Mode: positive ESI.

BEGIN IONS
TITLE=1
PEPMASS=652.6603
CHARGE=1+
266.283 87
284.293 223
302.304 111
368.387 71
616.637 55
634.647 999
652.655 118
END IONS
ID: C42H85NO3, seen as [M+H]+: Cer 42:0;O2.
Peak formulas, by exact mass: 266.283 C18H36N+; 284.293 C18H38NO+; 302.304 C18H40NO2+; 368.387 C24H50NO+; 616.637 C42H82NO+ (2 H2O lost); 634.647 C42H84NO2+ (H2O lost); 652.655 C42H86NO3+ precursor

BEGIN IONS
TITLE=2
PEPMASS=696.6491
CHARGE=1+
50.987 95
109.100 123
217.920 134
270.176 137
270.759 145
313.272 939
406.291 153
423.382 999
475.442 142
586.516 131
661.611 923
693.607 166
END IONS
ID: [M+NH4]+ of DG 16:0_24:1, C43H82O5 (rule-based lipid annotation).
Peak formulas, by exact mass: 109.100 C8H13+; 313.272 C19H37O3+; 423.382 C27H51O3+; 661.611 C43H81O4+ (H2O + NH3 lost)

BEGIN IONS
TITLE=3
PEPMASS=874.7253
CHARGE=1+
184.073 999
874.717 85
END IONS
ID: Likely formula C50H100NO8P ([M+H]+, ion C50H101NO8P+).
Peak formulas, by exact mass: 184.073 C5H15NO4P+; 874.717 C50H101NO8P+ precursor

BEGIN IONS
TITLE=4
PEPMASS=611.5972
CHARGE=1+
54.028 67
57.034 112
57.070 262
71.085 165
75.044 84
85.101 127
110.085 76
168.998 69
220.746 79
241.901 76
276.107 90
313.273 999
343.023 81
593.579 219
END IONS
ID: Composition C39H79O4+; not identified further. This ion alone may not settle the call.
Peak formulas, by exact mass: 57.034 C3H5O+; 57.070 C4H9+; 71.085 C5H11+; 75.044 C3H7O2+; 85.101 C6H13+; 313.273 C19H37O3+

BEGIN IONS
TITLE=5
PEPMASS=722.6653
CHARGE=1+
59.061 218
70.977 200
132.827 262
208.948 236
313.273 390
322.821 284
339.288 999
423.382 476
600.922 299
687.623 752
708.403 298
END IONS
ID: DG 42:2, C45H84O5, [M+NH4]+; diacylglycerol by its class-specific fragments.
Peak formulas, by exact mass: 313.273 C19H37O3+; 339.288 C21H39O3+; 423.382 C27H51O3+

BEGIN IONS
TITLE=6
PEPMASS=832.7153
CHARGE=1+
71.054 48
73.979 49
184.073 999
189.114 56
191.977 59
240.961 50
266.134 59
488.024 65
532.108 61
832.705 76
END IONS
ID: [M+H]+ of PC O-40:0, C48H98NO7P (rule-based lipid annotation).
Peak formulas, by exact mass: 184.073 C5H15NO4P+; 832.705 C48H99NO7P+ precursor

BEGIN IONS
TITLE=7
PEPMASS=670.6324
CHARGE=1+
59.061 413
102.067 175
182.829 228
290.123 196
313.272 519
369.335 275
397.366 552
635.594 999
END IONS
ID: Lipid: DG 38:0 (C41H80O5, [M+NH4]+).
Peak formulas, by exact mass: 313.272 C19H37O3+; 369.335 C23H45O3+; 397.366 C25H49O3+; 635.594 C41H79O4+ (H2O + NH3 lost)

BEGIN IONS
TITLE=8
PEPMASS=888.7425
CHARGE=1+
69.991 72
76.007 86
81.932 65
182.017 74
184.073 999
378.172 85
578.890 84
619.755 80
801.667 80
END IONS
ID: Lipid: PC 43:0 (C51H102NO8P, [M+H]+).
Peak formulas, by exact mass: 69.991 C2NO2+; 184.073 C5H15NO4P+; 801.667 C47H94O7P+ (C4H9NO lost)

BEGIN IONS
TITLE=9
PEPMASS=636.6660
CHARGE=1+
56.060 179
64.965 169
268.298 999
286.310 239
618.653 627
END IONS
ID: Likely formula C42H85NO2 ([M+H]+, ion C42H86NO2+).
Possible structures for C42H85NO2 [M+H]+ (probability): N-(1-hydroxyoctadecan-2-yl)tetracosanamide, CCCCCCCCCCCCCCCCCCCCCCCC(=O)NC(CO)CCCCCCCCCCCCCCCC, p=35%; N-[(2S,3R)-3-hydroxyoctadecan-2-yl]tetracosanamide, CCCCCCCCCCCCCCCCCCCCCCCC(=O)NC(C)C(O)CCCCCCCCCCCCCCC, p=13%; something else, p=52%
Peak formulas, by exact mass: 268.298 C18H38N+; 286.310 C18H40NO+; 618.653 C42H84NO+ (H2O lost)

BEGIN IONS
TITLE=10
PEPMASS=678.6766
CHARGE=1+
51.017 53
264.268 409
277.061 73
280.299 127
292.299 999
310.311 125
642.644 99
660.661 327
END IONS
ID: Likely formula C44H87NO3 ([M+H]+, ion C44H88NO3+).
Peak formulas, by exact mass: 264.268 C18H34N+; 280.299 C19H38N+; 292.299 C20H38N+; 660.661 C44H86NO2+ (H2O lost)

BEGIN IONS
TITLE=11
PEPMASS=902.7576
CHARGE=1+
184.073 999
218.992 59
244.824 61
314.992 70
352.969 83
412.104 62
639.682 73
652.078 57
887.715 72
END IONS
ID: [M+H]+ of PC 44:0, C52H104NO8P (rule-based lipid annotation).
Peak formulas, by exact mass: 184.073 C5H15NO4P+

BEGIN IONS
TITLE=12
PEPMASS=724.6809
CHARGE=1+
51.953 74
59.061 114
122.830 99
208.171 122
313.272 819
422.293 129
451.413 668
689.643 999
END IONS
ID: [M+NH4]+ of DG 16:0_26:1, C45H86O5 (rule-based lipid annotation).
Peak formulas, by exact mass: 313.272 C19H37O3+; 451.413 C29H55O3+; 689.643 C45H85O4+ (H2O + NH3 lost)

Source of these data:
Source: Homo sapiens
Acquired on: Thermo Q Exactive Orbitrap
Preparation in this study: Monophasic extraction of cell plates with butanol-methanol 1:1; reversed-phase Acquity CSH C18 (100 x 2.1 mm, 1.7 um) on Q Exactive Orbitrap, positive mode.
Material: prostate cancer cells
Genotype: empty vector control
Extract: butanol-methanol 1:1
Strain: CWR22res
Run details: condition: CWR22res_EV
Title: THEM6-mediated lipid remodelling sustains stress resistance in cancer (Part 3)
